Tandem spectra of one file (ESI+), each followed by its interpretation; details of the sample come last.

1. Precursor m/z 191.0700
77.0391 [24]; 79.0548 [47]; 91.0547 [30]; 95.0495 [49]; 103.0545 [60] C8H7+ (loss of C3H4O3); 107.0494 [29]; 119.0856 [69] C9H11+ (loss of C2O3); 131.0491 [204] C9H7O+ (loss of C2H4O2); 132.0570 [30]; 135.0803 [28] C9H11O+ (loss of C2O2); 149.0595 [28] C9H9O2+ (loss of C2H2O); 159.0439 [1000] C10H7O2+ (loss of CH4O); 163.0750 [20] C10H11O2+ (loss of CO); 191.0700 [716] C11H11O3+ precursor
Result: Level 3: related to the [M+H-H2O]+ ion of IsoFerulic acid, COc1ccc(C=CC(=O)O)cc1O, with +CH2 (+14.0157 Da). That gives C11H11O3+. The formula is firmer than the structure. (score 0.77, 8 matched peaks). tR 2.7 min.

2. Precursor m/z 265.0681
145.1015 [24]; 153.9328 [27]; 158.9967 [21]; 173.0963 [36]; 173.1323 [41]; 186.1040 [33]; 201.1270 [221]; 215.0314 [347]; 217.1218 [154]; 219.0632 [28]; 219.1376 [201]; 229.0468 [234]; 247.0574 [1000] C11H12NaO5+ (loss of H2O); 247.1308 [110]; 265.0679 [277] C11H14NaO6+ precursor
Result: Ion C11H14NaO6+, likely [M+Na]+ of C11H14O6; structure open. tR 2.6 min.
Structure candidates for C11H14O6 [M+Na]+, most likely first: COC(=O)C1=COC(O)C2C(C)=CC(O)C12O: 0.08; COC(=O)C1=COC(O)C2C(CO)=CCC12O (in silico): 0.04; other: 0.88

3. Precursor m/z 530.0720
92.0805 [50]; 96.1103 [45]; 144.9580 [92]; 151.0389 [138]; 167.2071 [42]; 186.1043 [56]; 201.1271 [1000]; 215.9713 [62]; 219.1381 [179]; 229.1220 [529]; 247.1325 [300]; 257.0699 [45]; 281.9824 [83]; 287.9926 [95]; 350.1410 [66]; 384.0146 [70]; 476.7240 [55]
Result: Unassigned. tR 2.5 min.

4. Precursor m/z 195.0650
79.0548 [35] C6H7+; 95.0497 [8]; 103.0545 [22] C8H7+ (loss of C2H4O4); 105.0702 [102] C8H9+ (loss of C2H2O4); 117.0700 [9]; 133.0648 [302] C9H9O+ (loss of CH2O3); 135.0439 [12] C8H7O2+ (loss of C2H4O2); 135.0803 [8]; 163.0386 [6]; 177.0544 [99] C10H9O3+ (loss of H2O); 195.0650 [1000] C10H11O4+ precursor
Result: Ion formula C10H11O4+; adduct and structure open. tR 2.7 min.

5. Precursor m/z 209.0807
84.9602 [106]; 91.0546 [55] C7H7+; 93.0703 [161] C7H9+; 95.0496 [28]; 103.0544 [37]; 105.0702 [40] C8H9+; 107.0494 [50] C7H7O+; 121.0649 [265] C8H9O+ (loss of C3H4O3); 131.0491 [178] C9H7O+ (loss of C2H6O3); 133.0648 [36]; 134.0361 [35]; 135.0440 [137] C8H7O2+ (loss of C3H6O2); 149.0596 [1000] C9H9O2+ (loss of C2H4O2); 159.0439 [117] C10H7O2+ (loss of CH6O2); 177.0544 [958] C10H9O3+ (loss of CH4O); 191.0700 [148] C11H11O3+ (loss of H2O); 195.0651 [354] C10H11O4+ (loss of CH2); 209.0808 [160] C11H13O4+ precursor
Result: Ion formula C11H13O4+; adduct and structure open. tR 2.6 min.

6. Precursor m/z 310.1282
204.1019 [28]; 208.0964 [17]; 248.0914 [252] C13H14NO4+ (loss of C2H6O2); 248.1279 [26]; 266.1019 [847] C13H16NO5+ (loss of C2H4O); 292.1173 [43] C15H18NO5+ (loss of H2O); 310.1281 [1000] C15H20NO6+ precursor
Result: Ion formula C15H20NO6+; adduct and structure open. tR 2.4 min.
Structure candidates for C15H19NO6 [M+H]+, most likely first: methyl 2-amino-3,4-bis(1,3-dioxolan-2-yl)-6-methylbenzoate, COC(=O)c1c(C)cc(C2OCCO2)c(C2OCCO2)c1N: 0.09; CCC1(O)c2cc3n(c(=O)c2COC1O)CCC31OCCO1: 0.03; other: 0.88

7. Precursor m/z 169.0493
111.0079 [64] C5H3O3+ (loss of C3H6O); 126.0312 [143] C6H6O3+•; 141.0545 [1000] C7H9O3+ (loss of CO); 169.0493 [671] C8H9O4+ precursor
Result: Ion C8H9O4+, likely [M+H]+ of C8H8O4; structure open. tR 2.7 min.
Structure candidates for C8H8O4 [M+H]+, most likely first: 2,6-Dimethoxyquinone, COC1=CC(=O)C=C(OC)C1=O: 0.30; 2,5-Dimethoxy-1,4-benzoquinone, COC1=CC(=O)C(OC)=CC1=O: 0.17; 4,5-dimethoxycyclohexa-3,5-diene-1,2-dione, COC1=CC(=O)C(=O)C=C1OC: 0.09; 3,5-dimethoxycyclohexa-3,5-diene-1,2-dione, COC1=CC(=O)C(=O)C(OC)=C1: 0.05; other: 0.39

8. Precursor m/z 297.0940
84.9603 [31]; 125.0209 [19]; 135.0419 [12]; 158.9278 [38]; 163.0364 [564] C7H8NaO3+; 176.9381 [18]; 186.9228 [33]; 195.0626 [201] C8H12NaO4+; 204.9337 [42]; 205.0476 [26] C9H10NaO4+ (loss of C3H8O3); 214.9173 [66]; 219.0626 [14]; 232.9279 [179]; 237.0732 [98] C10H14NaO5+ (loss of C2H4O2); 250.9383 [57]; 265.0392 [12]; 265.0679 [278] C11H14NaO6+ (loss of CH4O); 297.0940 [1000] C12H18NaO7+ precursor
Result: Ion C12H18NaO7+, likely [M+Na]+ of C12H18O7; structure open. tR 2.7 min.

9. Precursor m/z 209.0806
84.9602 [56]; 91.0547 [45] C7H7+; 93.0702 [96] C7H9+; 103.0545 [30]; 105.0700 [33]; 107.0493 [51] C7H7O+; 121.0649 [252] C8H9O+ (loss of C3H4O3); 131.0491 [204] C9H7O+ (loss of C2H6O3); 133.0647 [36]; 134.0361 [50]; 135.0440 [174] C8H7O2+ (loss of C3H6O2); 148.0517 [29]; 149.0596 [894] C9H9O2+ (loss of C2H4O2); 159.0439 [126] C10H7O2+ (loss of CH6O2); 177.0544 [1000] C10H9O3+ (loss of CH4O); 191.0700 [122] C11H11O3+ (loss of H2O); 195.0650 [411] C10H11O4+ (loss of CH2); 209.0808 [211] C11H13O4+ precursor
Result: Ion formula C11H13O4+; adduct and structure open. tR 2.5 min.

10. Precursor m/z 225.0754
91.0547 [137] C7H7+; 95.0495 [77] C6H7O+; 109.0650 [213] C7H9O+; 119.0492 [162] C8H7O+; 121.0285 [79] C7H5O2+; 123.0441 [266] C7H7O2+; 137.0596 [209] C8H9O2+ (loss of C3H4O3); 147.0438 [645] C9H7O2+ (loss of C2H6O3); 151.0388 [101] C8H7O3+ (loss of C3H6O2); 153.0546 [73] C8H9O3+ (loss of C3H4O2); 165.0545 [782] C9H9O3+ (loss of C2H4O2); 175.0388 [737] C10H7O3+ (loss of CH6O2); 179.0701 [381] C10H11O3+ (loss of CH2O2); 189.0181 [134]; 193.0494 [1000] C10H9O4+ (loss of CH4O); 207.0650 [893] C11H11O4+ (loss of H2O); 211.0600 [127] C10H11O5+ (loss of CH2); 225.0752 [106] C11H13O5+ precursor
Result: Ion C11H13O5+, likely [M+H]+ of C11H12O5; structure open. tR 2.5 min.

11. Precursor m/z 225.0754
91.0546 [90] C7H7+; 93.0703 [55] C7H9+; 95.0496 [43] C6H7O+; 109.0650 [108] C7H9O+; 119.0493 [107] C8H7O+; 121.0649 [117] C8H9O+; 123.0441 [154] C7H7O2+; 137.0596 [143] C8H9O2+ (loss of C3H4O3); 147.0439 [201] C9H7O2+ (loss of C2H6O3); 149.0596 [76] C9H9O2+ (loss of C2H4O3); 151.0388 [92] C8H7O3+ (loss of C3H6O2); 165.0545 [932] C9H9O3+ (loss of C2H4O2); 175.0388 [146] C10H7O3+ (loss of CH6O2); 183.0650 [88] C9H11O4+ (loss of C2H2O); 193.0494 [1000] C10H9O4+ (loss of CH4O); 207.0649 [323] C11H11O4+ (loss of H2O); 211.0599 [226] C10H11O5+ (loss of CH2); 225.0755 [163] C11H13O5+ precursor
Result: Ion formula C11H13O5+; adduct and structure open. tR 2.7 min.

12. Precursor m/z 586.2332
85.0289 [27]; 133.0650 [24]; 140.0679 [47]; 149.0594 [157] C9H9O2+; 159.0438 [92] C10H7O2+; 161.0595 [31]; 177.0544 [581] C10H9O3+; 191.0700 [870] C11H11O3+; 193.0854 [71] C11H13O3+; 195.0647 [162] C10H11O4+; 209.0806 [1000] C11H13O4+; 371.1344 [60]
Result: Ion C23H40NO16+, likely [M+NH4]+ of C23H36O16; structure open. Likely class: Prenol lipids. tR 2.7 min.
Structure candidates for C23H36O16 [M+NH4]+, most likely first: COC(=O)C1=COC(OC2OC(COC3OC(CO)C(O)C(O)C3O)C(O)C(O)C2O)C2C(C)(O)CCC12O: 0.12; COC(=O)C1=COC(OC2OC(COC3OC(CO)C(O)C(O)C3O)C(O)C(O)C2O)C2C(C)C(O)CC12O: 0.06; other: 0.82

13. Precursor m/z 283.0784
89.0601 [26]; 151.0387 [26]; 247.0573 [940]; 265.0679 [1000] C11H14NaO6+ (loss of H2O); 283.0784 [985] C11H16NaO7+ precursor
Result: Ion C11H16NaO7+, likely [M+Na]+ of C11H16O7; structure open. Likely class: Prenol lipids. tR 2.7 min.

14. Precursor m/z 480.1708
85.0289 [257] C4H5O2+; 87.0444 [55] C4H7O2+; 93.0340 [45] C6H5O+; 97.0288 [383] C5H5O2+; 109.0289 [30] C6H5O2+; 111.0444 [89] C6H7O2+; 115.0392 [265] C5H7O3+; 125.0599 [226] C7H9O2+; 127.0394 [80] C6H7O3+; 133.0495 [116] C5H9O4+; 145.0495 [96] C6H9O4+; 150.0769 [27]; 151.0389 [147] C8H7O3+; 169.0494 [1000] C8H9O4+; 223.0603 [30] C11H11O5+; 241.0703 [49] C11H13O6+; 386.3686 [21]
Result: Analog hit: Primeverin | COC(=O)c1ccc(OC)cc1OC1OC(COC2OCC(O)C(O)C2O)C(O)C(O)C1O | [M+NH4]+ | delta -14.0157 | -CH2. Formula C19H26O13, [M+NH4]+. The scaffold is a hypothesis. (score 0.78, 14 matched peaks). tR 2.4 min.

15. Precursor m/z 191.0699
77.0391 [23] C6H5+; 79.0547 [33] C6H7+; 91.0546 [25] C7H7+; 95.0495 [44] C6H7O+ (loss of C5H4O2); 103.0545 [68] C8H7+ (loss of C3H4O3); 119.0856 [66] C9H11+ (loss of C2O3); 131.0491 [178] C9H7O+ (loss of C2H4O2); 132.0569 [28]; 135.0804 [24] C9H11O+ (loss of C2O2); 149.0596 [23] C9H9O2+ (loss of C2H2O); 159.0438 [1000] C10H7O2+ (loss of CH4O); 191.0700 [709] C11H11O3+ precursor
Result: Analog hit: Sinapyl alcohol | COc1cc(C=CCO)cc(OC)c1O | [M+H-H2O]+ | delta -2.0157 | -H2. That gives C11H11O3+. The formula is firmer than the structure. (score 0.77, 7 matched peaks). tR 2.5 min.

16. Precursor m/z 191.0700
77.0391 [21] C6H5+; 79.0547 [27] C6H7+; 91.0546 [30] C7H7+; 95.0495 [42] C6H7O+ (loss of C5H4O2); 103.0545 [55] C8H7+ (loss of C3H4O3); 119.0856 [70] C9H11+ (loss of C2O3); 131.0490 [201] C9H7O+ (loss of C2H4O2); 132.0568 [33]; 135.0804 [25] C9H11O+ (loss of C2O2); 149.0595 [26] C9H9O2+ (loss of C2H2O); 159.0438 [1000] C10H7O2+ (loss of CH4O); 191.0699 [745] C11H11O3+ precursor
Result: Level 3: related to the [M+H-H2O]+ ion of Sinapyl alcohol, COc1cc(C=CCO)cc(OC)c1O, with -H2 (-2.0157 Da). Ion formula C11H11O3+. The formula is firmer than the structure. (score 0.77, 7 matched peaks) Possibly an in-source product of scan 12. tR 2.6 min.

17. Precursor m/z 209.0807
79.0548 [35]; 84.9602 [97]; 91.0547 [68] C7H7+; 93.0703 [136] C7H9+; 95.0495 [39]; 105.0702 [39]; 107.0494 [56] C7H7O+; 121.0649 [259] C8H9O+ (loss of C3H4O3); 131.0491 [164] C9H7O+ (loss of C2H6O3); 135.0440 [136] C8H7O2+ (loss of C3H6O2); 149.0596 [1000] C9H9O2+ (loss of C2H4O2); 159.0439 [163] C10H7O2+ (loss of CH6O2); 163.0388 [55] C9H7O3+ (loss of C2H6O); 177.0545 [879] C10H9O3+ (loss of CH4O); 191.0338 [65]; 191.0700 [194] C11H11O3+ (loss of H2O); 195.0651 [298] C10H11O4+ (loss of CH2); 209.0809 [206] C11H13O4+ precursor
Result: Ion formula C11H13O4+; adduct and structure open. tR 2.7 min.

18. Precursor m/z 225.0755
79.0548 [25]; 81.0704 [54] C6H9+; 91.0547 [77] C7H7+; 95.0497 [30]; 109.0650 [174] C7H9O+; 119.0493 [79] C8H7O+; 121.0648 [43] C8H9O+; 123.0440 [79] C7H7O2+; 137.0596 [220] C8H9O2+ (loss of C3H4O3); 147.0439 [167] C9H7O2+ (loss of C2H6O3); 151.0388 [39]; 165.0545 [720] C9H9O3+ (loss of C2H4O2); 175.0388 [238] C10H7O3+ (loss of CH6O2); 179.0697 [25]; 193.0495 [1000] C10H9O4+ (loss of CH4O); 207.0650 [259] C11H11O4+ (loss of H2O); 211.0596 [54] C10H11O5+ (loss of CH2); 225.0761 [51] C11H13O5+ precursor
Result: Ion formula C11H13O5+; adduct and structure open. tR 2.6 min.

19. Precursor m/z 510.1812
85.0289 [226] C4H5O2+; 95.0495 [38]; 97.0288 [301] C5H5O2+; 109.0287 [28]; 115.0391 [177] C5H7O3+; 123.0441 [71] C7H7O2+; 127.0389 [84] C6H7O3+; 129.0545 [22]; 133.0495 [21]; 140.0466 [339] C7H8O3+•; 144.0653 [61]; 145.0494 [63] C6H9O4+; 155.0700 [576] C8H11O3+; 162.0759 [45] C6H12NO4+; 180.0864 [28]; 181.0493 [114] C9H9O4+; 199.0599 [1000] C9H11O5+
Result: Ion formula C20H32NO14+; adduct and structure open. Likely class: Tannins. tR 2.5 min.

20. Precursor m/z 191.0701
77.0390 [24] C6H5+; 79.0547 [28] C6H7+; 91.0546 [27] C7H7+; 95.0495 [45] C6H7O+ (loss of C5H4O2); 103.0545 [58] C8H7+ (loss of C3H4O3); 119.0856 [67] C9H11+ (loss of C2O3); 131.0491 [203] C9H7O+ (loss of C2H4O2); 132.0570 [28]; 135.0803 [24] C9H11O+ (loss of C2O2); 149.0595 [27] C9H9O2+ (loss of C2H2O); 159.0438 [1000] C10H7O2+ (loss of CH4O); 191.0700 [729] C11H11O3+ precursor
Result: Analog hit: Sinapyl alcohol | COc1cc(C=CCO)cc(OC)c1O | [M+H-H2O]+ | delta -2.0157 | -H2. Ion formula C11H11O3+. The link is tentative. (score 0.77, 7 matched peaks). tR 2.4 min.

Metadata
Organism or sample type: Stachytarpheta cayennensis
Instrument: Q Exactive
Preparation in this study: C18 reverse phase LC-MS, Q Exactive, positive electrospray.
Extract: methanol-water (4:1)
Latitude and longitude as deposited: 21.64 N, 158.06 W
Material: plant
Method: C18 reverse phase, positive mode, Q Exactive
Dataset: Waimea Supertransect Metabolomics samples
